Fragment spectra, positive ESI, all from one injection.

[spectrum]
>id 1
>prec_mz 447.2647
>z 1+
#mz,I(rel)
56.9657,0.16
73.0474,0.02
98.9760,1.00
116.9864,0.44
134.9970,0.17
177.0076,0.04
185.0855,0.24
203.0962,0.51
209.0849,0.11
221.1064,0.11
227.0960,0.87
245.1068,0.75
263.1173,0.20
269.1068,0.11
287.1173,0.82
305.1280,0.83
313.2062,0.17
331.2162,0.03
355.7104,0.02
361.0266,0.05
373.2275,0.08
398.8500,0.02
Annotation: Unknown. Observed at 778 s.

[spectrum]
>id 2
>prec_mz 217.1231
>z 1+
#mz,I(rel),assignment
67.0551,0.09,C5H7+
95.0499,0.25,C6H7O+
107.0498,0.11,C7H7O+
111.0448,0.05,C6H7O2+
133.0655,0.05,C9H9O+ (C5H8O lost)
135.0809,0.16,C9H11O+ (C5H6O lost)
143.0861,0.03,C11H11+ (C3H6O2 lost)
145.0652,0.03,C10H9O+ (C4H8O lost)
147.0447,0.03,C9H7O2+ (C5H10 lost)
147.0809,0.10,C10H11O+ (C4H6O lost)
155.0706,0.09,
159.0807,0.03,C11H11O+ (C3H6O lost)
161.0603,0.03,C10H9O2+ (C4H8 lost)
161.0966,0.33,C11H13O+ (C3H4O lost)
171.0809,0.07,C12H11O+ (C2H6O lost)
173.0814,0.04,
175.0761,0.03,C11H11O2+ (C3H6 lost)
175.1123,0.04,C12H15O+ (C2H2O lost)
189.0916,0.21,C12H13O2+ (C2H4 lost)
189.1279,0.15,C13H17O+ (CO lost)
199.1123,0.07,C14H15O+ (H2O lost)
217.1229,1.00,C14H17O2+ (precursor)
Annotation: Ion formula C14H17O2+; adduct and structure open. Possibly formed in the source. Estimated probability 0.99. Observed at 780 s.

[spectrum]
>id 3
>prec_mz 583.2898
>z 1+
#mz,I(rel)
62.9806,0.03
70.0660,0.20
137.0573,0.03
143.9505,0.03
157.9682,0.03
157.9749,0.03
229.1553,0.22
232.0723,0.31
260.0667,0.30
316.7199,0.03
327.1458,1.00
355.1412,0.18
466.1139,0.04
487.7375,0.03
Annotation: Not annotated. Observed at 783 s.

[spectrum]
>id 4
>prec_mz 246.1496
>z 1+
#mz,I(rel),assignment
70.0660,0.04,C4H8N+
94.0658,0.31,C6H8N+
111.0447,1.00,C6H7O2+
120.0812,0.02,
121.0845,0.02,
146.0604,0.17,C9H8NO+
158.0969,0.08,C11H12N+ (C4H8O2 lost)
176.1073,0.01,
186.0920,0.19,C12H12NO+ (C3H8O lost)
204.1025,0.19,C12H14NO2+ (C3H6 lost)
246.1494,0.21,C15H20NO2+ (precursor)
Annotation: Likely formula C15H19NO2 ([M+H]+, ion C15H20NO2+). Estimated probability 0.82. Observed at 787 s.

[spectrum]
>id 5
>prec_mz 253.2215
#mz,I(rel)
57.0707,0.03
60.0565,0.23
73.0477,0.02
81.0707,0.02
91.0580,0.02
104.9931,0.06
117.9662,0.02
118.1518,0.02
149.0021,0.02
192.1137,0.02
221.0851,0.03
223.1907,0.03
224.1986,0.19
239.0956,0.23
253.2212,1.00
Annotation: Unknown. Observed at 791 s.

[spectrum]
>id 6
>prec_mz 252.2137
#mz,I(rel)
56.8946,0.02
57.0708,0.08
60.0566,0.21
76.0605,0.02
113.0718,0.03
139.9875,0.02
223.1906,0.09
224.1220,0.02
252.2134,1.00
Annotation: No confident match or formula. Observed at 794 s.

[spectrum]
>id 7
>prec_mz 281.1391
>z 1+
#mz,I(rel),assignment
55.0551,0.01,
57.0344,0.11,C3H5O+
61.0293,0.07,C2H5O2+
69.0344,0.31,C4H5O+
71.0500,0.01,
81.0342,0.06,C5H5O+
83.0499,0.12,C5H7O+
85.0290,0.10,C4H5O2+
87.0448,0.02,
91.0396,0.07,C3H7O3+
91.0551,0.02,
99.0447,0.03,
107.0861,0.42,C8H11+
111.0447,0.15,C6H7O2+
119.0859,0.06,C9H11+
129.0552,0.10,C6H9O3+
135.0809,1.00,C9H11O+
147.0656,0.08,C6H11O4+
209.1765,0.01,
239.2447,0.01,
245.1181,0.02,
267.1453,0.02,
Annotation: Ion formula C15H21O5+; adduct and structure open. Estimated probability 1.00. Observed at 801 s.
Candidates for C15H22O6 [M+H-H2O]+, with the chance of each: Cc1ccc(C2OC(CO)C(O)C(C(O)CO)O2)cc1C, p=0.27; Cc1ccc(C2OCC(O)C(C(O)C(O)CO)O2)cc1C, p=0.09; Cc1ccc(C2OCC(O)C(C(O)C(O)CO)O2)c(C)c1, p=0.07; something else, p=0.57

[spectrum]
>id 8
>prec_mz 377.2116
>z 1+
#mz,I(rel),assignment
55.0188,0.04,
55.0552,0.03,
69.0709,0.03,
81.0708,0.04,C6H9+
83.0863,0.16,C6H11+
86.9906,0.03,
95.0863,0.03,
97.1019,0.13,C7H13+
107.0862,0.03,
111.1175,0.03,
116.0170,0.32,C4H6NOS+
121.1017,0.04,C9H13+
144.0118,0.25,C5H6NO2S+
162.0224,0.91,C5H8NO3S+
163.1486,0.12,C12H19+
181.1592,1.00,C12H21O+
256.1735,0.14,C14H26NOS+
274.1845,0.15,C14H28NO2S+
284.1687,0.09,C15H26NO2S+ (C2H7NO3 lost)
342.1741,0.03,
360.1850,0.04,
377.2104,0.03,C17H33N2O5S+ (precursor)
Annotation: Likely formula C17H32N2O5S ([M+H]+, ion C17H33N2O5S+). Likely class: Carboxylic acids and derivatives. Estimated probability 0.94. Observed at 811 s.
Candidates for C17H32N2O5S [M+H]+, with the chance of each: CCCCCCCCCC(O)CC(=O)NC(CS)C(=O)NCC(=O)O (in silico), p=0.10; something else, p=0.90

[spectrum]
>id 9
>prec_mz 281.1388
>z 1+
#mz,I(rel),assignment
55.0187,0.01,
55.0551,0.03,
57.0344,0.15,C3H5O+
61.0293,0.12,C2H5O2+
69.0344,0.35,C4H5O+
71.0501,0.02,
73.0293,0.02,
81.0342,0.05,C5H5O+
83.0499,0.12,C5H7O+
85.0291,0.12,C4H5O2+
87.0448,0.02,
91.0397,0.09,C3H7O3+
91.0548,0.01,
99.0447,0.03,
105.0703,0.02,
107.0861,0.47,C8H11+
111.0446,0.10,C6H7O2+
119.0861,0.06,C9H11+
129.0550,0.10,C6H9O3+
135.0808,1.00,C9H11O+
147.0656,0.07,C6H11O4+
281.1390,0.01,C15H21O5+ (precursor)
Annotation: Ion formula C15H21O5+; adduct and structure open. Estimated probability 1.00. Observed at 824 s.
Candidates for C15H22O6 [M+H-H2O]+, with the chance of each: Cc1ccc(C2OC(CO)C(O)C(C(O)CO)O2)cc1C, p=0.27; Cc1ccc(C2OCC(O)C(C(O)C(O)CO)O2)cc1C, p=0.09; Cc1ccc(C2OCC(O)C(C(O)C(O)CO)O2)c(C)c1, p=0.07; something else, p=0.57

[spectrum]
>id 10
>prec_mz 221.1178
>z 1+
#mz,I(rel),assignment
57.0344,0.05,C3H5O+
57.0708,0.13,C4H9+
73.0476,0.05,
85.0292,1.00,C4H5O2+
91.0581,0.05,
119.0861,0.03,
133.0653,0.02,
133.1015,0.11,C10H13+ (C3H4O3 lost)
135.0809,0.03,
137.0599,0.04,C8H9O2+ (C5H8O lost)
137.0964,0.02,
147.1172,0.06,C11H15+ (C2H2O3 lost)
157.1016,0.03,
160.0887,0.07,
161.0965,0.15,C11H13O+ (C2H4O2 lost)
165.0551,0.02,
165.0914,0.04,
175.1123,0.54,C12H15O+ (CH2O2 lost)
188.0839,0.04,
193.1226,0.05,C12H17O2+ (CO lost)
203.1073,0.07,C13H15O2+ (H2O lost)
221.1178,0.18,C13H17O3+ (precursor)
Annotation: Ion formula C13H17O3+; adduct and structure open. Estimated probability 1.00. Observed at 830 s.

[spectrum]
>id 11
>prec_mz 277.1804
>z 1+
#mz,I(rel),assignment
57.0344,0.06,C3H5O+
57.0708,0.33,C4H9+
67.0551,0.02,
85.0292,1.00,C4H5O2+
107.0863,0.02,
119.0859,0.01,
123.0448,0.03,
133.1017,0.03,
141.0413,0.02,
147.0439,0.02,
156.9622,0.02,
157.1018,0.02,
161.0965,0.11,C11H13O+
165.0557,0.02,
175.1124,0.34,C12H15O+
179.1073,0.33,C11H15O2+ (C6H10O lost)
193.1228,0.06,C12H17O2+ (C5H8O lost)
203.1070,0.09,C13H15O2+ (C4H10O lost)
221.1180,0.40,C13H17O3+ (C4H8 lost)
235.1701,0.16,C15H23O2+ (C2H2O lost)
259.1703,0.02,
277.1804,0.35,C17H25O3+ (precursor)
Annotation: Ion formula C17H25O3+; adduct and structure open. Estimated probability 0.99. Observed at 831 s.

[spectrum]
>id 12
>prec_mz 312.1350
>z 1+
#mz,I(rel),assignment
185.0714,0.21,C11H9N2O+
213.0665,0.18,C12H9N2O2+ (C5H9NO lost)
248.1192,0.10,C16H14N3+ (CH2O2 + H2O lost)
266.1293,1.00,C16H16N3O+ (CH2O2 lost)
312.1347,0.41,C17H18N3O3+ (precursor)
Annotation: Likely formula C17H17N3O3 ([M+H]+, ion C17H18N3O3+). Estimated probability 1.00. Observed at 832 s.
Candidates for C17H17N3O3 [M+H]+, with the chance of each: CC(C)C(NC(=O)c1cc2c(cn1)[nH]c1ccccc12)C(=O)O, p=0.31; CC(C)C(NC(=O)c1nccc2c1[nH]c1ccccc12)C(=O)O (in silico), p=0.09; something else, p=0.60

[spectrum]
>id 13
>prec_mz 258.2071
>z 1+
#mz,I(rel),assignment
57.0708,0.24,C4H9+
86.0972,1.00,C5H12N+
109.1020,0.03,C8H13+
127.1122,0.07,C8H15O+
132.1023,0.64,C6H14NO2+
212.2018,0.02,C13H26NO+ (CH2O2 lost)
258.2076,0.01,C14H28NO3+ (precursor)
Annotation: [M+H]+, C14H27NO3, CCCCCCCC(=O)NC(CC(C)C)C(=O)O, Leu-C8:0 [level 2] Stereochemistry is not determined. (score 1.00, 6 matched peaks). Observed at 833 s.

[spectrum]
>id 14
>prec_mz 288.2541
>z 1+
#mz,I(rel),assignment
57.0708,0.12,C4H9+
62.0610,0.03,
70.0660,0.09,C4H8N+
71.0864,0.07,C5H11+
74.0608,0.02,
85.1019,0.03,
88.0764,0.30,C4H10NO+
102.0555,0.06,C4H8NO2+
106.0869,0.41,C4H12NO2+
116.0713,0.12,C5H10NO2+
228.2328,1.00,C14H30NO+ (C2H4O2 lost)
270.2797,0.08,
288.2546,0.66,C16H34NO3+ (precursor)
Annotation: Likely formula C16H33NO3 ([M+H]+, ion C16H34NO3+). Estimated probability 0.91. Observed at 835 s.

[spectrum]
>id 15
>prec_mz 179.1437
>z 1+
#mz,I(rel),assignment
57.0344,0.06,C3H5O+
67.0551,0.08,C5H7+
79.0550,0.08,C6H7+
81.0707,0.20,C6H9+ (C6H10O lost)
91.0549,0.09,C7H7+ (C5H12O lost)
93.0706,0.17,C7H9+ (C5H10O lost)
95.0862,0.32,C7H11+ (C5H8O lost)
97.0655,0.05,C6H9O+ (C6H10 lost)
105.0705,0.14,C8H9+ (C4H10O lost)
107.0862,0.10,C8H11+ (C4H8O lost)
109.0654,0.05,C7H9O+ (C5H10 lost)
109.1018,0.06,C8H13+ (C4H6O lost)
119.0195,0.06,
119.0861,0.28,C9H11+ (C3H8O lost)
121.1018,0.11,C9H13+ (C3H6O lost)
123.0810,0.07,C8H11O+ (C4H8 lost)
133.0350,0.16,
133.1016,0.15,C10H13+ (C2H6O lost)
135.1173,0.26,C10H15+ (C2H4O lost)
137.1329,0.06,C10H17+ (C2H2O lost)
161.1329,0.62,C12H17+ (H2O lost)
179.1436,1.00,C12H19O+ (precursor)
Annotation: Ion formula C12H19O+; adduct and structure open. Estimated probability 1.00. Observed at 837 s.

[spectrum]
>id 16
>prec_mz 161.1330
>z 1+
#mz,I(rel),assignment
55.0552,0.02,
67.0551,0.06,C5H7+ (C7H10 lost)
69.0707,0.03,C5H9+ (C7H8 lost)
79.0550,0.04,C6H7+ (C6H10 lost)
81.0707,0.08,C6H9+ (C6H8 lost)
91.0549,0.21,C7H7+ (C5H10 lost)
93.0706,0.07,C7H9+ (C5H8 lost)
95.0862,0.05,C7H11+ (C5H6 lost)
98.9762,0.01,
105.0705,0.30,C8H9+ (C4H8 lost)
107.0860,0.02,
115.0152,0.01,
117.0704,0.02,
119.0195,0.01,
119.0861,0.55,C9H11+ (C3H6 lost)
131.0861,0.01,
133.1016,0.34,C10H13+ (C2H4 lost)
159.1172,0.01,
161.1329,1.00,C12H17+ (precursor)
Annotation: Ion formula C12H17+; adduct and structure open. Estimated probability 0.99. Observed at 838 s.

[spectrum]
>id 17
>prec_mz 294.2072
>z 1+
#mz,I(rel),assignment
55.0187,0.01,
57.0708,0.25,C4H9+
67.0552,0.01,
132.8258,0.01,
161.0964,0.33,C11H13O+
165.0553,0.13,C9H9O3+
175.1124,0.09,C12H15O+
179.1071,0.10,C11H15O2+
194.1900,0.01,
196.9590,0.01,
203.1072,0.37,
221.1178,1.00,C13H17O3+ (C4H11N lost)
277.1808,0.03,
294.2056,0.02,C17H28NO3+ (precursor)
Annotation: Ion formula C17H28NO3+; adduct and structure open. Estimated probability 1.00. Observed at 842 s.

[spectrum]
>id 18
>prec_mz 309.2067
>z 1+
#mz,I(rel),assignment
55.0188,0.05,C3H3O+
57.0344,0.01,
57.0708,0.12,C4H9+
83.0863,0.04,C6H11+
85.0292,0.86,C4H5O2+
87.0448,0.11,C4H7O2+
115.0395,0.87,C5H7O3+
121.1018,0.02,
133.1015,0.06,C10H13+
137.0599,0.02,
147.1170,0.02,
161.0967,0.09,C11H13O+
165.0552,0.10,C9H9O3+
175.1124,0.27,C12H15O+
179.1070,0.02,
193.1230,0.15,C12H17O2+
203.1071,0.12,
221.1178,1.00,C13H17O3+ (C5H12O lost)
253.1439,0.23,C14H21O4+ (C4H8 lost)
277.1808,0.05,C17H25O3+ (CH4O lost)
291.1964,0.02,
309.2060,0.17,C18H29O4+ (precursor)
Annotation: Ion formula C18H29O4+; adduct and structure open. Estimated probability 0.97. Observed at 844 s.

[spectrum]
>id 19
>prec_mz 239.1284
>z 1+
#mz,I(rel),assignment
57.0708,0.12,C4H9+
83.0863,0.06,C6H11+
94.0295,0.01,
125.0602,0.03,
133.1015,0.04,
137.0602,0.18,C8H9O2+
137.0965,0.01,
147.1172,0.01,
151.1123,0.04,C10H15O+ (C3H4O3 lost)
165.0552,0.15,C9H9O3+ (C4H10O lost)
165.1281,0.01,
175.1123,0.03,
179.1073,0.05,C11H15O2+ (C2H4O2 lost)
193.1229,0.97,C12H17O2+ (CH2O2 lost)
221.1179,1.00,C13H17O3+ (H2O lost)
239.1285,0.14,C13H19O4+ (precursor)
Annotation: Likely formula C13H18O4 ([M+H]+, ion C13H19O4+). Estimated probability 0.98. Observed at 846 s.

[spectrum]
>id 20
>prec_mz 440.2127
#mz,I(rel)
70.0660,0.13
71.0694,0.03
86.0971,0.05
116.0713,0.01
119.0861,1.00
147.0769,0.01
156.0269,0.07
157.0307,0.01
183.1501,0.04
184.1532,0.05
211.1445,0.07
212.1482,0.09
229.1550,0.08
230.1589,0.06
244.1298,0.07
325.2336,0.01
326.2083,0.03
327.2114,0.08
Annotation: Unknown. Observed at 848 s.

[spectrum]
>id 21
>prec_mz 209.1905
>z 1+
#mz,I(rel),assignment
57.0709,0.09,C4H9+
59.0500,0.05,C3H7O+
81.0707,0.02,C6H9+
83.0863,0.07,C6H11+
85.0657,0.03,C5H9O+
85.1019,0.02,C6H13+
93.0705,0.02,C7H9+
95.0863,0.22,C7H11+
97.0657,0.02,C6H9O+
98.9760,0.07,
107.0860,0.07,C8H11+
109.1018,0.08,C8H13+
111.0808,0.04,C7H11O+ (C7H14 lost)
121.1019,0.06,C9H13+ (C5H12O lost)
123.1173,0.03,C9H15+ (C5H10O lost)
125.0967,0.19,C8H13O+ (C6H12 lost)
135.1172,0.15,C10H15+ (C4H10O lost)
139.1120,0.05,C9H15O+ (C5H10 lost)
149.1331,0.04,C11H17+ (C3H8O lost)
153.1278,0.24,C10H17O+ (C4H8 lost)
191.1801,0.02,C14H23+ (H2O lost)
209.1906,1.00,C14H25O+ (precursor)
Annotation: Ion formula C14H25O+; adduct and structure open. Estimated probability 1.00. Observed at 850 s.
Candidates for C14H26O2 [M+H-H2O]+, with the chance of each: 2,4,7,9-Tetramethyl-5-decyne-4,7-diol, CC(C)CC(C)(O)C#CC(C)(O)CC(C)C, p=0.30; something else, p=0.70

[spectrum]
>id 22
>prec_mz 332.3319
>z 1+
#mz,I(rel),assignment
58.0661,0.13,C3H8N+
91.0549,0.36,C7H7+
109.9305,0.02,
151.1484,0.02,C11H19+
174.2196,0.02,
240.2691,0.26,C16H34N+ (C7H8 lost)
301.9732,0.03,
320.2941,0.03,
332.3321,1.00,C23H42N+ (precursor)
Annotation: [M]+ of C23H42N: Benzyl-dimethyl-tetradecylammonium, CCCCCCCCCCCCCC[N+](C)(C)Cc1ccccc1, or an isomer much like it. Likely class: Benzene and substituted derivatives. Estimated probability 0.95. Observed at 851 s.
Candidates for C23H42N [M]+, with the chance of each: Benzyl-dimethyl-tetradecylammonium, CCCCCCCCCCCCCC[N+](C)(C)Cc1ccccc1, p=0.95; something else, p=0.05

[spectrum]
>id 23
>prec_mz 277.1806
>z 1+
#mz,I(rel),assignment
57.0708,0.54,C4H9+
83.0864,0.03,
93.0704,0.01,
97.0653,0.01,
107.0862,0.01,
123.0447,0.06,C7H7O2+
137.0601,0.05,C8H9O2+
147.1174,0.01,
161.0965,0.06,C11H13O+
165.0554,0.01,
175.1122,0.06,C12H15O+
179.1072,1.00,C11H15O2+ (C6H10O lost)
193.1229,0.15,C12H17O2+ (C5H8O lost)
203.1073,0.05,C13H15O2+ (C4H10O lost)
221.1178,0.36,C13H17O3+ (C4H8 lost)
235.1696,0.07,C15H23O2+ (C2H2O lost)
249.1855,0.01,
277.1803,0.44,C17H25O3+ (precursor)
Annotation: Ion formula C17H25O3+; adduct and structure open. Estimated probability 1.00. Observed at 852 s.

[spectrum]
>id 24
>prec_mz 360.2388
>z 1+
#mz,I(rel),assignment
58.0660,0.02,
60.0474,0.01,
70.0660,0.01,
83.0862,0.07,C6H11+
84.0451,0.08,C4H6NO+
91.0550,0.02,
96.0451,0.20,C5H6NO+
97.0289,0.03,
98.0607,0.07,C5H8NO+
99.0447,0.03,
109.0288,0.03,
126.0555,0.36,C6H8NO2+
144.0660,1.00,C6H10NO3+
163.1483,0.02,
181.1594,0.02,
248.2218,0.01,
264.1967,0.02,
276.1960,0.09,C17H26NO2+ (CH8O4 lost)
294.2073,0.31,C17H28NO3+ (CH6O3 lost)
324.2172,0.06,C18H30NO4+ (2 H2O lost)
342.2286,0.10,C18H32NO5+ (H2O lost)
360.2414,0.06,C18H34NO6+ (precursor)
Annotation: Ion formula C18H34NO6+; adduct and structure open. Estimated probability 1.00. Observed at 852 s.

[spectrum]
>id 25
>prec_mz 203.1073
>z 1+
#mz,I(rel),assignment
95.0499,0.03,
105.0706,0.03,
110.0607,0.02,
121.0653,0.04,C8H9O+ (C5H6O lost)
133.0653,0.01,
133.1016,0.04,
145.0652,0.06,C10H9O+ (C3H6O lost)
146.0731,0.03,
147.0808,0.03,
157.1017,0.01,
159.0809,0.04,
160.0886,0.03,
161.0600,0.02,
161.0965,1.00,C11H13O+ (C2H2O lost)
170.0732,0.02,
173.0968,0.02,
174.0683,0.03,
175.0760,0.05,C11H11O2+ (C2H4 lost)
175.1123,0.19,C12H15O+ (CO lost)
185.0966,0.16,C13H13O+ (H2O lost)
188.0837,0.01,
203.1073,0.86,C13H15O2+ (precursor)
Annotation: Ion formula C13H15O2+; adduct and structure open. Estimated probability 1.00. Observed at 862 s.

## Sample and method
Organism: Pseudomonas fluorescens
Instrument: Q Exactive
Preparation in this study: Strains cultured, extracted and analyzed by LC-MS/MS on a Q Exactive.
Study design: Soil bacterial isolates from a citizen-science antibiotic discovery project were grown and extracted for LC-MS/MS. The dataset was used to mine non-ribosomal peptides by matching spectra to genomes. Runs are one per strain plus blanks or controls, with no treatment groups.
Sample metadata: strain: PgKB31
Title: Tiny Earth JGI strains Batch 1
